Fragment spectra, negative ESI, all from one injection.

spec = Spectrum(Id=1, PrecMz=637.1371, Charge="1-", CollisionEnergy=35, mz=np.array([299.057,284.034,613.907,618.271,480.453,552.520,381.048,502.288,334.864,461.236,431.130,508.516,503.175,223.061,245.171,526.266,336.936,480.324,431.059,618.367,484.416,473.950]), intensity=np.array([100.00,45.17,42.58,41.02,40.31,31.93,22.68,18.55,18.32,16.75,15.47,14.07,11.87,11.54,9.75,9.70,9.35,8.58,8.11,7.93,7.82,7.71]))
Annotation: Not annotated. Elutes at 2654 s.

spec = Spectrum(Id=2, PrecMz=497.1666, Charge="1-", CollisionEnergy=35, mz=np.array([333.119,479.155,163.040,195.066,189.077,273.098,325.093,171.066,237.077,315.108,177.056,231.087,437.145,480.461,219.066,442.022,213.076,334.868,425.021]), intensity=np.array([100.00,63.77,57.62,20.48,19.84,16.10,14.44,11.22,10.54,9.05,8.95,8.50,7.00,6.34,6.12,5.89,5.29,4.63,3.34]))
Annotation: The ion is C23H29O12-. (p = 0.94). Elutes at 2665 s.
Annotated peaks: 479.155: C23H27O11- (loss of H2O) | 437.145: C21H25O10- (loss of C2H4O2) | 333.119: C14H21O9- | 325.093: C15H17O8- | 315.108: C14H19O8- | 273.098: C12H17O7- | 237.077: C12H13O5- | 231.087: C10H15O6- | 219.066: C12H11O4- | 213.076: C10H13O5- | 195.066: C10H11O4- | 189.077: C8H13O5- | 177.056: C10H9O3- | 171.066: C8H11O4- | 163.040: C9H7O3-

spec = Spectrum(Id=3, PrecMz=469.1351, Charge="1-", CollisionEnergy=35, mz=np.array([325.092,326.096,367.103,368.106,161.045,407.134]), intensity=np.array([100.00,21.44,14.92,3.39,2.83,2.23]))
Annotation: Likely formula C21H26O12 ([M-H]-, ion C21H25O12-). (p = 0.99). Elutes at 2627 s.
Annotated peaks: 367.103: C17H19O9- | 325.092: C15H17O8-

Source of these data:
Listed for the study as a whole: Petroselinum crispum, blank sample
MS platform: LTQ-FT (Thermo Fisher Scientific)
Sample metadata: treatment: greenhouse grown; organism: Petroselinum crispum; tissue: shoot
Study: LC-MS analysis of parsley
Repository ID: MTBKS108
